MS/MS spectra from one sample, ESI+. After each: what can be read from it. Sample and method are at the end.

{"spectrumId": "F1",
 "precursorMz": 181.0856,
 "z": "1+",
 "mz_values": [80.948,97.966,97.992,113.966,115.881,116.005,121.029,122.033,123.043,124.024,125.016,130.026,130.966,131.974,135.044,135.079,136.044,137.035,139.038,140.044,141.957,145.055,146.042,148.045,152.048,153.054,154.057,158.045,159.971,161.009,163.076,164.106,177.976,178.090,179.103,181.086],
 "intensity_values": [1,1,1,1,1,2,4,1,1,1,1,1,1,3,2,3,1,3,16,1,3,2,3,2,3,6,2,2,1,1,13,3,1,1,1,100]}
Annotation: Ion formula C10H13O3+; adduct and structure open. Confidence 0.99. Eluted at 272 s.
Fragment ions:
  121.029 = C7H5O2+
  123.043 = C7H7O2+
  135.044 = C8H7O2+
  139.038 = C7H7O3+
  153.054 = C8H9O3+
  163.076 = C10H11O2+
  181.086 = C10H13O3+ precursor

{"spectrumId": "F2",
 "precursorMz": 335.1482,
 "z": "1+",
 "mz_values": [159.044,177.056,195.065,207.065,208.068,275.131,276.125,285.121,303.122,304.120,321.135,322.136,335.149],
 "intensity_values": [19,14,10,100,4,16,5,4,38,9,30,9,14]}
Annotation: [M+H]+ of C18H22O6; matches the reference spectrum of C(C)(=CCc1c(O)c2c(c(C)c1OC)COC2=O)CCC(=O)OC. Eluted at 243 s.
Fragment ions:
  159.044 = C10H7O2+
  195.065 = C10H11O4+
  207.065 = C11H11O4+
  303.122 = C17H19O5+
  335.149 = C18H23O6+ precursor

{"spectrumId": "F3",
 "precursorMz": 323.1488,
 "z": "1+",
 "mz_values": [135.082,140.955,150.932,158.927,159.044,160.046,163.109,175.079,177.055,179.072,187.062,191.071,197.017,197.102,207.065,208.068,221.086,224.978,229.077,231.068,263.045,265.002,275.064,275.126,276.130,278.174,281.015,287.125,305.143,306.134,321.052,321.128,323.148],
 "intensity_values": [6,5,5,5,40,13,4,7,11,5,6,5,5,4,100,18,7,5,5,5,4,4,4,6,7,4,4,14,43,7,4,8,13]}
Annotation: C17H23O6+; most likely C17H22O6 as [M+H]+. No structure assigned. Likely class: Isocoumarans. Confidence 0.90. Eluted at 221 s.
Fragment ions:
  159.044 = C10H7O2+
  191.071 = C11H11O3+
  197.102 = C7H17O6+
  207.065 = C11H11O4+
  323.148 = C17H23O6+ precursor
Structure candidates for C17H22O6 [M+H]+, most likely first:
  0.22 COc1c(C)c2c(c(O)c1CC=C(C)CCC(O)O)C(=O)OC2
  0.12 COc1c(C)c2c(c(O)c1CCCCCCC(=O)O)C(=O)OC2
  0.04 Mycophendic acid, COc1c(C)c2c(c(O)c1CCC(C)CCC(=O)O)C(=O)OC2
  0.62 none of these

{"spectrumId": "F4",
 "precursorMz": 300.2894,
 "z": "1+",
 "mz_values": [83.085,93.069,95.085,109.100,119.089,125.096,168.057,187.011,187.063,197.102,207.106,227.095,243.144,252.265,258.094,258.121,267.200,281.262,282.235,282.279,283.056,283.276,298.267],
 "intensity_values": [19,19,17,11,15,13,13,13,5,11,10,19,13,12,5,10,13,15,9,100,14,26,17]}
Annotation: Ion formula C18H38NO2+; adduct and structure open. Confidence 1.00. Eluted at 401 s.
Fragment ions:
  83.085 = C6H11+
  93.069 = C7H9+
  95.085 = C7H11+
  109.100 = C8H13+
  125.096 = C8H13O+
  282.279 = C18H36NO+

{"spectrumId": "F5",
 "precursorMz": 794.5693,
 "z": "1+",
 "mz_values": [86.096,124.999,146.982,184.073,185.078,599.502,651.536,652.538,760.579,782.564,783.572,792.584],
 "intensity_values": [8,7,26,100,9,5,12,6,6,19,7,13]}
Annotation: C45H81NO8P+; most likely C45H80NO8P as [M+H]+. No structure assigned. Likely class: Glycerophospholipids. Confidence 0.95. Eluted at 873 s.
Fragment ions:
  86.096 = C5H12N+
  124.999 = C2H6O4P+
  184.073 = C5H15NO4P+
  599.502 = C39H67O4+
  651.536 = C43H71O4+

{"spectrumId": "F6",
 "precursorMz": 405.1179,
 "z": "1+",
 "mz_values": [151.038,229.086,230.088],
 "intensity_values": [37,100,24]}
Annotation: C20H21O9+; most likely C20H20O9 as [M+H]+. No structure assigned. Confidence 0.99. Eluted at 212 s.
Fragment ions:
  151.038 = C8H7O3+
  229.086 = C14H13O3+
Structure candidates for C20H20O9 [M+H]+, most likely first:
  0.20 COc1ccc(C(=O)c2ccccc2)c(OC2OC(C(=O)O)C(O)C(O)C2O)c1 (in silico)
  0.80 none of these

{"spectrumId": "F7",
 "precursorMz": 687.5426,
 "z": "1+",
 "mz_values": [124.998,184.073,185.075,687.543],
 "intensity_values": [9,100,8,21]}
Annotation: C38H76N2O6P+; most likely C38H75N2O6P as [M+H]+. No structure assigned. Likely class: Sphingolipids. Confidence 0.99. Eluted at 647 s.
Fragment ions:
  124.998 = C4HN2O3+
  184.073 = C5H15NO4P+
  687.543 = C38H76N2O6P+ precursor

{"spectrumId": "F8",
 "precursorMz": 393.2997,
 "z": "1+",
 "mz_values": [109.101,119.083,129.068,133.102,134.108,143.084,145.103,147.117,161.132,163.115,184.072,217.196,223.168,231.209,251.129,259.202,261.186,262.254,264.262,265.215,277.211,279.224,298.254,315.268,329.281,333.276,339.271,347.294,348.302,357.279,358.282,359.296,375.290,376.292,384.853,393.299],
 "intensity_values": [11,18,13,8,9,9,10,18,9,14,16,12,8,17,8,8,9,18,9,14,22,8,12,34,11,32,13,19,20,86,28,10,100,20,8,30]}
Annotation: Ion formula C24H41O4+; adduct and structure open. Confidence 0.98. Eluted at 551 s.
Fragment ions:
  109.101 = C8H13+
  147.117 = C11H15+
  161.132 = C12H17+
  184.072 = C9H12O4+•
  223.168 = C14H23O2+
  265.215 = C17H29O2+
  315.268 = C22H35O+
  347.294 = C23H39O2+
  348.302 = C23H40O2+•
  357.279 = C24H37O2+
  375.290 = C24H39O3+
  393.299 = C24H41O4+ precursor

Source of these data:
Source: Homo sapiens
Instrument: maXis 4G
Preparation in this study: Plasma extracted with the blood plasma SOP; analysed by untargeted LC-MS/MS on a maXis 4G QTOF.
Clinical group: liver cirrhosis
Material: blood plasma
Dataset: Nobel twin study blood plasma
Tags: blood, serum, twins, NAFLD, Cirrhosis
